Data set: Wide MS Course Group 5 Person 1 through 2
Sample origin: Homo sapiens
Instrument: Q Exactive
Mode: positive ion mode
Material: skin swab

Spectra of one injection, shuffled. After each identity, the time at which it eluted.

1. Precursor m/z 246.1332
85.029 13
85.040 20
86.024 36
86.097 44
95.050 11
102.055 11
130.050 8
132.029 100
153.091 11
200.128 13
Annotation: Ion C11H20NO5+, likely [M+H]+ of C11H19NO5; structure open. Class: Carboxylic acids and derivatives. (p = 0.94). Observed at 1.8 min.
Candidates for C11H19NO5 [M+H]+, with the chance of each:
  CCCCCC(=O)CC(NCC(=O)O)C(=O)O (in silico): 0.20
  not listed: 0.80
Peak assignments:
  m/z 85.029 C4H5O2+ (loss of C7H15NO3)
  m/z 86.024 C3H4NO2+ (loss of C8H16O3)
  m/z 86.097 C5H12N+ (loss of C6H8O5)
  m/z 95.050 C6H7O+ (loss of C5H13NO4)
  m/z 102.055 C4H8NO2+ (loss of C7H12O3)
  m/z 130.050 C5H8NO3+ (loss of C6H12O2)
  m/z 132.029 C4H6NO4+ (loss of C7H14O)
  m/z 153.091 C9H13O2+ (loss of C2H7NO3)
  m/z 200.128 C10H18NO3+ (loss of CH2O2)

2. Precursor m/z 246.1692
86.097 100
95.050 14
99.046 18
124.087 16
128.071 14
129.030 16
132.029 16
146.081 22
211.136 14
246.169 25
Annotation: The ion is C12H24NO4+. (p = 0.99). Observed at 2.0 min.
Peak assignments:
  m/z 86.097 C5H12N+ (loss of C7H12O4)
  m/z 95.050 C6H7O+ (loss of C6H17NO3)
  m/z 128.071 C6H10NO2+ (loss of C6H14O2)
  m/z 132.029 C4H6NO4+ (loss of C8H18)
  m/z 146.081 C6H12NO3+ (loss of C6H12O)
  m/z 246.169 C12H24NO4+ (precursor)

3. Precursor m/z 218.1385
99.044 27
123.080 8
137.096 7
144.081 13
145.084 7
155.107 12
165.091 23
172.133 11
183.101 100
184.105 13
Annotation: The ion is C10H20NO4+. (p = 1.00). Observed at 1.6 min.
Peak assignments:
  m/z 99.044 C5H7O2+ (loss of C5H13NO2)
  m/z 137.096 C9H13O+ (loss of CH7NO3)
  m/z 155.107 C9H15O2+ (loss of CH5NO2)
  m/z 165.091 C10H13O2+ (loss of 2 H2O + NH3)
  m/z 172.133 C9H18NO2+ (loss of CH2O2)
  m/z 183.101 C10H15O3+ (loss of H2O + NH3)

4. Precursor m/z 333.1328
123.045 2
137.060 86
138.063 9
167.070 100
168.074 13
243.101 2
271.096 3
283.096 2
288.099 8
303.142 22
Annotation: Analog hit: Epiafzelechin Trimethyl Ether | COc1ccc(C2Oc3cc(OC)cc(OC)c3CC2O)cc1 | [M+H]+ | delta +15.9949 | +O. Ion C18H21O6+, neutral C18H20O6. Treat the relationship as a lead only. Observed at 1.7 min.
Peak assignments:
  m/z 123.045 C7H7O2+
  m/z 137.060 C8H9O2+ (loss of C10H12O4)
  m/z 167.070 C9H11O3+ (loss of C9H10O3)

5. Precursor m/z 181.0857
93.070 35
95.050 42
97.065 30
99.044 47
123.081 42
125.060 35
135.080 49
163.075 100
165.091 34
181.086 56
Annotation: The ion is C10H13O3+. (p = 1.00). Observed at 1.9 min.
Peak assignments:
  m/z 93.070 C7H9+ (loss of C3H4O3)
  m/z 95.050 C6H7O+ (loss of C4H6O2)
  m/z 97.065 C6H9O+ (loss of C4H4O2)
  m/z 99.044 C5H7O2+ (loss of C5H6O)
  m/z 125.060 C7H9O2+ (loss of C3H4O)
  m/z 135.080 C9H11O+ (loss of CH2O2)
  m/z 163.075 C10H11O2+ (loss of H2O)
  m/z 181.086 C10H13O3+ (precursor)

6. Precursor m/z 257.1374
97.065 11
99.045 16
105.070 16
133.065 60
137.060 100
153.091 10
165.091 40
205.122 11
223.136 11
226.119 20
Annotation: Ion C13H21O5+, likely [M+H]+ of C13H20O5; structure open. (p = 0.98). Observed at 2.0 min.
Candidates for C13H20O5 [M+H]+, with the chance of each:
  2-[4-(3-Hydroxypropyl)-2-methoxyphenoxy]-1,3-propanediol, COc1cc(CCCO)ccc1OC(CO)CO: 0.18
  not listed: 0.82
Peak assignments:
  m/z 97.065 C6H9O+ (loss of C7H12O4)
  m/z 99.045 C5H7O2+ (loss of C8H14O3)
  m/z 105.070 C8H9+ (loss of C5H12O5)
  m/z 133.065 C9H9O+ (loss of C4H12O4)
  m/z 137.060 C8H9O2+ (loss of C5H12O3)
  m/z 153.091 C9H13O2+ (loss of C4H8O3)
  m/z 165.091 C10H13O2+ (loss of C3H8O3)

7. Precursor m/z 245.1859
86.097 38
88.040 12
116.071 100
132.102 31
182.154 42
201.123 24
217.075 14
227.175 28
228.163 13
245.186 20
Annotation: Ion C12H25N2O3+, likely [M+H]+ of C12H24N2O3; structure open. Class: Carboxylic acids and derivatives. (p = 0.79). Observed at 0.8 min.
Peak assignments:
  m/z 86.097 C5H12N+ (loss of C7H13NO3)
  m/z 88.040 C3H6NO2+ (loss of C9H19NO)
  m/z 116.071 C5H10NO2+ (loss of C7H15NO)
  m/z 132.102 C6H14NO2+ (loss of C6H11NO)
  m/z 182.154 C11H20NO+ (loss of CH5NO2)
  m/z 201.123 C9H17N2O3+ (loss of C3H8)
  m/z 227.175 C12H23N2O2+ (loss of H2O)
  m/z 245.186 C12H25N2O3+ (precursor)

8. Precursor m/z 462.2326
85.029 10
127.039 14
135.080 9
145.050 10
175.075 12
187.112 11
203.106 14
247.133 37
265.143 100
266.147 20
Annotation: Ion C21H36NO10+, likely [M+NH4]+ of C21H32O10; structure open. Class: Prenol lipids. (p = 0.98). Observed at 1.6 min.
Candidates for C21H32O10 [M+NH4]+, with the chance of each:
  dihydrophaseic acid 4-O-glucoside, CC(C=CC1(O)C2(C)COC1(C)CC(OC1OC(CO)C(O)C(O)C1O)C2)=CC(=O)O: 0.27
  CC1C2(OC3OC(CO)C(O)C(O)C3O)CC34CC(=O)OC3(CC(O)C4C)C1(C)CO2: 0.05
  not listed: 0.68
Peak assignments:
  m/z 85.029 C4H5O2+
  m/z 127.039 C6H7O3+
  m/z 135.080 C9H11O+
  m/z 145.050 C6H9O4+
  m/z 175.075 C11H11O2+
  m/z 187.112 C13H15O+
  m/z 203.106 C13H15O2+
  m/z 247.133 C15H19O3+
  m/z 265.143 C15H21O4+ (loss of C6H15NO6)

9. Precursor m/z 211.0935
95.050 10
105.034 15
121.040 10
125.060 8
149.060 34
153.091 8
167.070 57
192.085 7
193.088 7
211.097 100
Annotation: The ion is C11H15O4+. (p = 0.90). Observed at 0.7 min.
Peak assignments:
  m/z 95.050 C6H7O+ (loss of C5H8O3)
  m/z 105.034 C7H5O+ (loss of C4H10O3)
  m/z 125.060 C7H9O2+ (loss of C4H6O2)
  m/z 149.060 C9H9O2+ (loss of C2H6O2)
  m/z 153.091 C9H13O2+ (loss of C2H2O2)
  m/z 167.070 C9H11O3+ (loss of C2H4O)
  m/z 211.097 C11H15O4+ (precursor)

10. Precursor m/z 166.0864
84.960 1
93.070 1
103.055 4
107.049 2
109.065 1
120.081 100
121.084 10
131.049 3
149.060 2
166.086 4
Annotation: The ion is C9H12NO2+. Class: Carboxylic acids and derivatives. (p = 1.00). Observed at 0.7 min.
Peak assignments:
  m/z 120.081 C8H10N+ (loss of CH2O2)
  m/z 166.086 C9H12NO2+ (precursor)

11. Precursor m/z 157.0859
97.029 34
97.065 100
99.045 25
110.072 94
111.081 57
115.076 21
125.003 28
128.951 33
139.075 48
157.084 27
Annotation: Ion C8H13O3+, likely [M+H]+ of C8H12O3; structure open. (p = 0.93). Observed at 0.5 min.
Peak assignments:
  m/z 97.029 C5H5O2+ (loss of C3H8O)
  m/z 97.065 C6H9O+ (loss of C2H4O2)
  m/z 99.045 C5H7O2+ (loss of C3H6O)
  m/z 111.081 C7H11O+ (loss of CH2O2)
  m/z 115.076 C6H11O2+ (loss of C2H2O)
  m/z 139.075 C8H11O2+ (loss of H2O)
  m/z 157.084 C8H13O3+ (precursor)

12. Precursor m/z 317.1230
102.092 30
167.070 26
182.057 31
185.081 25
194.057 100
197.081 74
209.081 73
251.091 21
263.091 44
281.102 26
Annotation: Ion C14H21O8+, likely [M+H]+ of C14H20O8; structure open. (p = 0.96). Observed at 1.8 min.
Peak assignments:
  m/z 167.070 C9H11O3+ (loss of C5H10O5)
  m/z 182.057 C9H10O4+•
  m/z 185.081 C9H13O4+ (loss of C5H8O4)
  m/z 194.057 C10H10O4+•
  m/z 197.081 C10H13O4+ (loss of C4H8O4)
  m/z 209.081 C11H13O4+ (loss of C3H8O4)
  m/z 251.091 C13H15O5+ (loss of CH6O3)
  m/z 263.091 C14H15O5+ (loss of 3 H2O)
  m/z 281.102 C14H17O6+ (loss of 2 H2O)

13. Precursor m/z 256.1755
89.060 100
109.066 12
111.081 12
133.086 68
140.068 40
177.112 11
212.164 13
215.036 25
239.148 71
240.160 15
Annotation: The ion is C10H26NO6+. This ion alone may not settle the call. (p = 0.93). Observed at 1.0 min.
Peak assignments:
  m/z 89.060 C4H9O2+ (loss of C6H17NO4)
  m/z 111.081 C7H11O+ (loss of C3H15NO5)
  m/z 133.086 C6H13O3+ (loss of C4H13NO3)
  m/z 177.112 C8H17O4+ (loss of C2H9NO2)
  m/z 239.148 C10H23O6+ (loss of NH3)

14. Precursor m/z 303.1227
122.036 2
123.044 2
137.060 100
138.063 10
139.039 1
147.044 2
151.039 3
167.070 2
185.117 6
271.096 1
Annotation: Ion C17H19O5+, likely [M+H]+ of C17H18O5; structure open. (p = 0.98). Observed at 1.7 min.
Peak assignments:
  m/z 137.060 C8H9O2+ (loss of C9H10O3)

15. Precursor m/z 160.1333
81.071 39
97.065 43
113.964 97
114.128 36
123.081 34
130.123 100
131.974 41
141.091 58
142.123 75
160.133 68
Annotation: The ion is C8H18NO2+. (p = 0.99). Observed at 1.3 min.
Peak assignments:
  m/z 81.071 C6H9+ (loss of C2H9NO2)
  m/z 97.065 C6H9O+ (loss of C2H9NO)
  m/z 114.128 C7H16N+ (loss of CH2O2)
  m/z 130.123 C7H16NO+ (loss of CH2O)
  m/z 142.123 C8H16NO+ (loss of H2O)
  m/z 160.133 C8H18NO2+ (precursor)

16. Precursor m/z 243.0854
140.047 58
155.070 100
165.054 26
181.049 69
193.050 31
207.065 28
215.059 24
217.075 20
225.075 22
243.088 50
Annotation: Ion C11H15O6+, likely [M+H]+ of C11H14O6; structure open. Class: Organooxygen compounds. (p = 0.95). Observed at 1.2 min.
Candidates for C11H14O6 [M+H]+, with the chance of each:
  2,3-dihydroxy-1-(4-hydroxy-3,5-dimethoxyphenyl)propan-1-one, COc1cc(C(=O)C(O)CO)cc(OC)c1O: 0.48
  methyl 2-hydroxy-2-(4-hydroxy-3,5-dimethoxyphenyl)acetate, COC(=O)C(O)c1cc(OC)c(O)c(OC)c1: 0.04
  not listed: 0.48
Peak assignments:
  m/z 140.047 C7H8O3+•
  m/z 155.070 C8H11O3+ (loss of C3H4O3)
  m/z 165.054 C9H9O3+ (loss of C2H6O3)
  m/z 181.049 C9H9O4+ (loss of C2H6O2)
  m/z 193.050 C10H9O4+ (loss of CH6O2)
  m/z 207.065 C11H11O4+ (loss of 2 H2O)
  m/z 225.075 C11H13O5+ (loss of H2O)
  m/z 243.088 C11H15O6+ (precursor)

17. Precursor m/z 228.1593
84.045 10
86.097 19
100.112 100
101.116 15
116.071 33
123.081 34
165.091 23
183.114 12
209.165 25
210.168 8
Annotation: The ion is C12H22NO3+. (p = 0.99). Observed at 1.4 min.
Peak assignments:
  m/z 84.045 C4H6NO+ (loss of C8H16O2)
  m/z 86.097 C5H12N+ (loss of C7H10O3)
  m/z 100.112 C6H14N+ (loss of C6H8O3)
  m/z 116.071 C5H10NO2+ (loss of C7H12O)
  m/z 165.091 C10H13O2+ (loss of C2H9NO)

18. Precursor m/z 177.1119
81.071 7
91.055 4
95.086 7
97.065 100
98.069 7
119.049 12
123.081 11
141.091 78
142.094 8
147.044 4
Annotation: Ion C8H17O4+, likely [M+H]+ of C8H16O4; structure open. (p = 0.97). Observed at 0.7 min.
Candidates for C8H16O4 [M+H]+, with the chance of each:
  CC(O)C1(O)CCC(O)OC1C (in silico): 0.18
  2,3-Dihydropyrenophorolic acid, CC(O)CCC(O)CCC(=O)O: 0.04
  not listed: 0.78
Peak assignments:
  m/z 81.071 C6H9+ (loss of C2H8O4)
  m/z 95.086 C7H11+ (loss of CH6O4)
  m/z 97.065 C6H9O+ (loss of C2H8O3)
  m/z 141.091 C8H13O2+ (loss of 2 H2O)

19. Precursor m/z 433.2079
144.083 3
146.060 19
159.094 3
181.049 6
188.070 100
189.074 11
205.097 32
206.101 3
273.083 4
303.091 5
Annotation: Ion C21H29N4O6+, likely [M+H]+ of C21H28N4O6; structure open. (p = 0.97). Observed at 1.0 min.
Peak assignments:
  m/z 146.060 C9H8NO+
  m/z 181.049 C9H9O4+
  m/z 188.070 C11H10NO2+
  m/z 205.097 C11H13N2O2+

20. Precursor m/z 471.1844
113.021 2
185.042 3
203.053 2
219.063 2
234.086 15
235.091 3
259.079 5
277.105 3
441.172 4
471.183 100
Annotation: Ion C20H32NaO11+, likely [M+Na]+ of C20H32O11; structure open. Class: Benzene and substituted derivatives. (p = 0.98). Observed at 2.0 min.
Candidates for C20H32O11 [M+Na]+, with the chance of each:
  COc1cc(CCCO)cc(OC)c1OC(CO)COC1OC(CO)C(O)C(O)C1O (in silico): 0.19
  COc1cc(OC(CO)COC2OC(CO)C(O)C(O)C2O)c(OC)cc1CCCO: 0.13
  not listed: 0.68
Peak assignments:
  m/z 113.021 C3H6NaO3+
  m/z 185.042 C6H10NaO5+
  m/z 203.053 C6H12NaO6+
  m/z 219.063 C10H12NaO4+
  m/z 234.086 C11H15NaO4+•
  m/z 259.079 C9H16NaO7+
  m/z 277.105 C13H18NaO5+ (loss of C7H14O6)
  m/z 441.172 C19H30NaO10+ (loss of CH2O)
  m/z 471.183 C20H32NaO11+ (precursor)

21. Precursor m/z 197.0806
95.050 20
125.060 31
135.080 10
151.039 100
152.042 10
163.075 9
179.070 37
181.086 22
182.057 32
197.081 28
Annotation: The ion is C10H13O4+. (p = 1.00). Observed at 1.9 min.
Peak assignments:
  m/z 95.050 C6H7O+ (loss of C4H6O3)
  m/z 125.060 C7H9O2+ (loss of C3H4O2)
  m/z 135.080 C9H11O+ (loss of CH2O3)
  m/z 151.039 C8H7O3+ (loss of C2H6O)
  m/z 179.070 C10H11O3+ (loss of H2O)
  m/z 182.057 C9H10O4+•
  m/z 197.081 C10H13O4+ (precursor)

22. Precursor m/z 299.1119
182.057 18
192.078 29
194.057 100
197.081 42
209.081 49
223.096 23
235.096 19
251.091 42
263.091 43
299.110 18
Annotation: The ion is C14H19O7+. (p = 0.98). Observed at 1.7 min.
Peak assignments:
  m/z 182.057 C9H10O4+•
  m/z 192.078 C11H12O3+•
  m/z 194.057 C10H10O4+•
  m/z 197.081 C10H13O4+ (loss of C4H6O3)
  m/z 209.081 C11H13O4+ (loss of C3H6O3)
  m/z 223.096 C12H15O4+ (loss of C2H4O3)
  m/z 235.096 C13H15O4+ (loss of CH2O2 + H2O)
  m/z 251.091 C13H15O5+ (loss of CH4O2)
  m/z 263.091 C14H15O5+ (loss of 2 H2O)
  m/z 299.110 C14H19O7+ (precursor)

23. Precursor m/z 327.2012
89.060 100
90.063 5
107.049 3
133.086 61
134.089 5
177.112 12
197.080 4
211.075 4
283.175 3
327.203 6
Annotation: C14H30O8, seen as [M+H]+; assigned to heptaethylene glycol, OCCOCCOCCOCCOCCOCCOCCO. Class: Organooxygen compounds. (p = 0.93). Observed at 1.9 min.
Candidates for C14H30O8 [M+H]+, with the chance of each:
  heptaethylene glycol, OCCOCCOCCOCCOCCOCCOCCO: 0.93
  not listed: 0.07
Peak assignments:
  m/z 89.060 C4H9O2+ from *CCOCCO
  m/z 133.086 C6H13O3+ from *CCOCCOCCO
  m/z 177.112 C8H17O4+ from *CCOCCOCCOCCO
  m/z 327.203 C14H31O8+ (precursor)

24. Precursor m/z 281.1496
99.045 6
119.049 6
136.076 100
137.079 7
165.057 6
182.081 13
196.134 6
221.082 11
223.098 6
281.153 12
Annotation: Ion C14H21N2O4+, likely [M+H]+ of C14H20N2O4; structure open. Class: Carboxylic acids and derivatives. (p = 0.96). Observed at 0.7 min.
Peak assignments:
  m/z 119.049 C8H7O+ (loss of C6H14N2O3)
  m/z 136.076 C8H10NO+ (loss of C6H11NO3)
  m/z 182.081 C9H12NO3+ (loss of C5H9NO)
  m/z 196.134 C11H18NO2+ (loss of C3H3NO2)
  m/z 221.082 C12H13O4+ (loss of C2H8N2)
  m/z 281.153 C14H21N2O4+ (precursor)

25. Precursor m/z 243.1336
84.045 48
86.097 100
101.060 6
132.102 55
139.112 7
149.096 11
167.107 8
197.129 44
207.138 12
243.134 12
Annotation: Ion C11H19N2O4+, likely [M+H]+ of C11H18N2O4; structure open. Class: Carboxylic acids and derivatives. (p = 0.93). Observed at 2.0 min.
Candidates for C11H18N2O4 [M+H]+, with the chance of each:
  Pyroglutamylleucine, CC(C)CC(NC(=O)C1CCC(=O)N1)C(=O)O: 0.13
  CC(C)CC1NC(=O)C(CCC(=O)O)NC1=O: 0.03
  not listed: 0.84
Peak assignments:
  m/z 84.045 C4H6NO+ (loss of C7H13NO3)
  m/z 86.097 C5H12N+ (loss of C6H7NO4)
  m/z 101.060 C5H9O2+ (loss of C6H10N2O2)
  m/z 132.102 C6H14NO2+ (loss of C5H5NO2)
  m/z 139.112 C9H15O+ (loss of C2H4N2O3)
  m/z 149.096 C10H13O+ (loss of CH6N2O3)
  m/z 167.107 C10H15O2+ (loss of CH4N2O2)
  m/z 197.129 C10H17N2O2+ (loss of CH2O2)
  m/z 243.134 C11H19N2O4+ (precursor)

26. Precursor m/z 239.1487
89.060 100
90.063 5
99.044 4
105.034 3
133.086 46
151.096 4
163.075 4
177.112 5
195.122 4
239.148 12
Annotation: The ion is C10H23O6+. Class: Organooxygen compounds. May be an in-source fragment. (p = 1.00). Observed at 0.9 min.
Peak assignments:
  m/z 89.060 C4H9O2+ (loss of C6H14O4)
  m/z 133.086 C6H13O3+ (loss of C4H10O3)
  m/z 177.112 C8H17O4+ (loss of C2H6O2)
  m/z 195.122 C8H19O5+ (loss of C2H4O)
  m/z 239.148 C10H23O6+ (precursor)
